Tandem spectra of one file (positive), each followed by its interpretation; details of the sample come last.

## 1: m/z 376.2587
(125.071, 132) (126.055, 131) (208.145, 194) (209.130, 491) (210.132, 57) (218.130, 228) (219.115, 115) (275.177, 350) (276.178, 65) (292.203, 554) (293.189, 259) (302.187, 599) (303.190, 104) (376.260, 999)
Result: The ion is C21H34N3O3+. Class: Benzene and substituted derivatives. Confidence 0.94. Retention time: 5.6 min.
Peaks: m/z 376.260 C21H34N3O3+ (precursor); m/z 302.187 C17H24N3O2+ loss of C4H10O; m/z 293.189 C19H23N3+•; m/z 292.203 C16H26N3O2+ loss of C5H8O; m/z 275.177 C16H23N2O2+ loss of C5H11NO; m/z 218.130 C12H16N3O+ loss of C9H18O2; m/z 209.130 C11H17N2O2+ loss of C10H17NO; m/z 208.145 C11H18N3O+ loss of C10H16O2; m/z 126.055 C6H8NO2+; m/z 125.071 C6H9N2O+

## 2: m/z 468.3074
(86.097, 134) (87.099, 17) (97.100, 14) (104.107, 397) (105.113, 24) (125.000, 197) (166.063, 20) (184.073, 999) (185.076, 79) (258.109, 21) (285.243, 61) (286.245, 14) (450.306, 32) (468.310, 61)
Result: Level 3: LPC 14:0 | C22H46NO7P | [M+H]+. The spectrum gives chain length, not branching or attachment site. Retention time: 5.9 min.
Peaks: m/z 468.310 C22H47NO7P+ (precursor); m/z 285.243 C17H33O3+ loss of C5H14NO4P; m/z 184.073 C5H15NO4P+; m/z 125.000 C2H6O4P+; m/z 104.107 C5H14NO+; m/z 86.097 C5H12N+

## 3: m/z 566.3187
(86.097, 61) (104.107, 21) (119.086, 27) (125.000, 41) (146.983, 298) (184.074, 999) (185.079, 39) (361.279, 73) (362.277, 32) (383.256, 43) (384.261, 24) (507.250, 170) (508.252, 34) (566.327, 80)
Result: The ion is C28H50NNaO7P+. Class: Glycerophospholipids. Confidence 1.00. Retention time: 6.2 min.
Peaks: m/z 566.327 C28H50NNaO7P+ (precursor); m/z 507.250 C25H41NaO7P+ loss of C3H9N; m/z 146.983 C2H5NaO4P+; m/z 86.097 C5H12N+

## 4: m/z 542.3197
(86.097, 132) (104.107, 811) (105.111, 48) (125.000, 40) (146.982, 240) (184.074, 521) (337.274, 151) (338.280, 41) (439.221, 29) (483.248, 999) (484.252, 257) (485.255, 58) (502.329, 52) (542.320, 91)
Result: Ion C26H50NNaO7P+, likely [M+Na]+ of C26H50NO7P; structure open. Class: Glycerophospholipids. Confidence 0.98. Retention time: 6.3 min.
Peaks: m/z 542.320 C26H50NNaO7P+ (precursor); m/z 483.248 C23H41NaO7P+ loss of C3H9N; m/z 337.274 C21H37O3+; m/z 146.982 C2H5NaO4P+; m/z 104.107 C5H14NO+; m/z 86.097 C5H12N+

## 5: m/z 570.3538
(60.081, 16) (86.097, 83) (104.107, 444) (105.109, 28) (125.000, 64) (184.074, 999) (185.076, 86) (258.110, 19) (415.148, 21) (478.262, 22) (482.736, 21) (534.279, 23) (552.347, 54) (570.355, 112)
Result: Fragments are those of a lysophosphatidylcholine. Mass fits LPC 22:5, C30H52NO7P, as [M+H]+. Retention time: 6.4 min.
Peaks: m/z 570.355 C30H53NO7P+ (precursor); m/z 552.347 C30H51NO6P+ loss of H2O; m/z 184.074 C5H15NO4P+; m/z 125.000 C2H6O4P+; m/z 104.107 C5H14NO+; m/z 86.097 C5H12N+

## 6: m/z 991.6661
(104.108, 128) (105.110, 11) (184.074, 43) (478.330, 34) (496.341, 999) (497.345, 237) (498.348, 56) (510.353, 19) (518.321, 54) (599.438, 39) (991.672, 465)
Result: The ion is C48H101N2O14P2+. Class: Glycerophospholipids. Confidence 0.98. Retention time: 6.4 min.
Peaks: m/z 991.672 C48H101N2O14P2+ (precursor); m/z 496.341 C24H51NO7P+; m/z 184.074 C5H15NO4P+; m/z 104.108 C5H14NO+

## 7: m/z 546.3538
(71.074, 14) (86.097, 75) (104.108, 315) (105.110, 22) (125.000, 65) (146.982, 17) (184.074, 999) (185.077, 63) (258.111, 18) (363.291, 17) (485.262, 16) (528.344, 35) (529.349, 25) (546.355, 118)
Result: LPC 20:3, C28H52NO7P, [M+H]+; lysophosphatidylcholine by its class-specific fragments. Retention time: 6.5 min.
Peaks: m/z 546.355 C28H53NO7P+ (precursor); m/z 184.074 C5H15NO4P+; m/z 125.000 C2H6O4P+; m/z 104.108 C5H14NO+; m/z 86.097 C5H12N+

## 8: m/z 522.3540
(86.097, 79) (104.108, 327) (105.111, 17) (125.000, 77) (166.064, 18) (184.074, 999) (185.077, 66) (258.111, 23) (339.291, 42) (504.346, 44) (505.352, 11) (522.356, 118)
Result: Fragments are those of a lysophosphatidylcholine. Mass fits LPC 18:1, C26H52NO7P, as [M+H]+. Retention time: 6.6 min.
Peaks: m/z 522.356 C26H53NO7P+ (precursor); m/z 504.346 C26H51NO6P+ loss of H2O; m/z 339.291 C21H39O3+ loss of C5H14NO4P; m/z 184.074 C5H15NO4P+; m/z 125.000 C2H6O4P+; m/z 104.108 C5H14NO+; m/z 86.097 C5H12N+

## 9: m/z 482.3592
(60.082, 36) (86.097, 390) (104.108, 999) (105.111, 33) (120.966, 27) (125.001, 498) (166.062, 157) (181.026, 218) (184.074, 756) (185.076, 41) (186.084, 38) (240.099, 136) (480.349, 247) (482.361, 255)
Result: Level 3: C24H52NO6P | [M+H]+ | LPC O-16:0 or isomer. Branching and the place of the chain on the backbone are not determined. Class: ether lysophosphatidylcholine. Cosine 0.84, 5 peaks. Retention time: 6.6 min.
Peaks: m/z 482.361 C24H53NO6P+ (precursor); m/z 184.074 C5H15NO4P+; m/z 166.062 C9H10O3+•; m/z 125.001 C2H6O4P+; m/z 104.108 C5H14NO+; m/z 86.097 C5H12N+

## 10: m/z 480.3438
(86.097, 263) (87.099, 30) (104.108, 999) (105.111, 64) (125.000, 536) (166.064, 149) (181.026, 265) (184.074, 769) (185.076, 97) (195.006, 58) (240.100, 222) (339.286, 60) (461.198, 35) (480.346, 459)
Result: Ion C24H51NO6P+, likely [M+H]+ of C24H50NO6P; structure open. Class: Glycerophospholipids. Confidence 0.98. Retention time: 6.6 min.
Peaks: m/z 480.346 C24H51NO6P+ (precursor); m/z 240.100 C8H19NO5P+; m/z 195.006 C5H8O6P+; m/z 184.074 C5H15NO4P+; m/z 181.026 C5H10O5P+; m/z 166.064 C5H13NO3P+; m/z 125.000 C2H6O4P+; m/z 104.108 C5H14NO+; m/z 86.097 C5H12N+

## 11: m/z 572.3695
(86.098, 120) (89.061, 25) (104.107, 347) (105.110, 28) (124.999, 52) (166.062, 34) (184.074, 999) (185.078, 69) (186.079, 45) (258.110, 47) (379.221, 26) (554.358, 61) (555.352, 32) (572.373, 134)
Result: Fragments are those of a lysophosphatidylcholine. Mass fits LPC 22:4, C30H54NO7P, as [M+H]+. Retention time: 6.7 min.
Peaks: m/z 572.373 C30H55NO7P+ (precursor); m/z 184.074 C5H15NO4P+; m/z 104.107 C5H14NO+; m/z 86.098 C5H12N+

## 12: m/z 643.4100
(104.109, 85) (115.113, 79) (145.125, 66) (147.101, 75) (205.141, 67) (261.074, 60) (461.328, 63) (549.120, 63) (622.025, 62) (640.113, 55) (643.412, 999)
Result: Not annotated. Retention time: 7.0 min.

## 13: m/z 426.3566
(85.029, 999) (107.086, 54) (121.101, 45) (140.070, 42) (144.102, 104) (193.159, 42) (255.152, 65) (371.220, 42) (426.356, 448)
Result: The ion is C25H48NO4+. Class: Fatty Acyls. Confidence 1.00. Retention time: 7.1 min.
Peaks: m/z 426.356 C25H48NO4+ (precursor); m/z 193.159 C13H21O+; m/z 144.102 C7H14NO2+; m/z 121.101 C9H13+; m/z 107.086 C8H11+; m/z 85.029 C4H5O2+

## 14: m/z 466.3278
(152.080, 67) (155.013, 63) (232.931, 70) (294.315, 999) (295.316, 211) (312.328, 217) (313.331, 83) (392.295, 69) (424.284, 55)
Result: C23H48NO6P, seen as [M+H]+: LPE O-18:1. The chain is known only by its carbons and double bonds. Class: ether lysophosphatidylethanolamine. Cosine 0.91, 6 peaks. Retention time: 7.2 min.
Peaks: m/z 312.328 C20H42NO+ loss of C3H7O5P

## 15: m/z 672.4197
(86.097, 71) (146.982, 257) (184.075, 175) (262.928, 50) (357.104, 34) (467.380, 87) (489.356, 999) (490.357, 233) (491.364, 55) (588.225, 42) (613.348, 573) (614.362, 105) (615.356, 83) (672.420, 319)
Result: Lipid PC 25:1;O (C33H64NO9P, [M+Na]+); chains and positions are not fixed. Confidence 0.98. Retention time: 7.5 min.
Peaks: m/z 672.420 C33H64NNaO9P+ (precursor); m/z 613.348 C30H55NaO9P+ loss of C3H9N; m/z 491.364 C28H53NaO3P+ loss of C5H11NO6; m/z 489.356 C28H50NaO5+ loss of C5H14NO4P; m/z 146.982 C2H5NaO4P+; m/z 86.097 C5H12N+

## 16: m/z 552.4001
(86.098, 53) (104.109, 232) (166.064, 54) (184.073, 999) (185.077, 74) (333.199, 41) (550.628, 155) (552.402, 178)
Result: Level 3: LPC 20:0 | C28H58NO7P | [M+H]+. The spectrum gives chain length, not branching or attachment site. Retention time: 7.7 min.
Peaks: m/z 552.402 C28H59NO7P+ (precursor); m/z 184.073 C5H15NO4P+; m/z 166.064 C5H13NO3P+

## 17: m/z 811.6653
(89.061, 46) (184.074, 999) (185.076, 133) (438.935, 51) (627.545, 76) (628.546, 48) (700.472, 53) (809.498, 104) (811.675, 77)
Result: sphingomyelin; SM 42:3;O2; C47H91N2O6P; [M+H]+. Retention time: 8.1 min.
Peaks: m/z 811.675 C47H92N2O6P+ (precursor); m/z 628.546 C37H75NO4P+ loss of C10H17NO2; m/z 184.074 C5H15NO4P+

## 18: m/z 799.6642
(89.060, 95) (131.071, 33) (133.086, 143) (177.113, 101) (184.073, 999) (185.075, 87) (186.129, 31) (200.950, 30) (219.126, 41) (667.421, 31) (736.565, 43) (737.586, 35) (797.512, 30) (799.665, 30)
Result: Fragments are those of a sphingomyelin. Mass fits SM 41:2;O2, C46H91N2O6P, as [M+H]+. Retention time: 8.7 min.
Peaks: m/z 799.665 C46H92N2O6P+ (precursor); m/z 184.073 C5H15NO4P+

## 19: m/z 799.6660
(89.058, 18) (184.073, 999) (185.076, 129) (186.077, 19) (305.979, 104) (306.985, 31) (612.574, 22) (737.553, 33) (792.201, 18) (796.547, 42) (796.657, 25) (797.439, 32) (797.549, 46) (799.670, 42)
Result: Level 3: SM 41:2;O2 | C46H91N2O6P | [M+H]+. Retention time: 9.2 min.
Peaks: m/z 799.670 C46H92N2O6P+ (precursor); m/z 184.073 C5H15NO4P+

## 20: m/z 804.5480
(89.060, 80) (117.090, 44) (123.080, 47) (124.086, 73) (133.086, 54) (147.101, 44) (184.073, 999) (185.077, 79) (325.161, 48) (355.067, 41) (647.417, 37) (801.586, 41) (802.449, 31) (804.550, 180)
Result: Lipid: PC 38:7 (C46H78NO8P, [M+H]+). Retention time: 10.5 min.
Peaks: m/z 804.550 C46H79NO8P+ (precursor); m/z 184.073 C5H15NO4P+; m/z 147.101 C7H15O3+; m/z 123.080 C8H11O+

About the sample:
Organism or sample type: Homo sapiens
MS platform: maXis
Preparation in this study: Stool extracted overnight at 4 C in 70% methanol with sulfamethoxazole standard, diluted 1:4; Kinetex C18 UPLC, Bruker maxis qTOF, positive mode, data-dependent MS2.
Sample: clinical group: inflammatory bowel disease; material: blood serum
Data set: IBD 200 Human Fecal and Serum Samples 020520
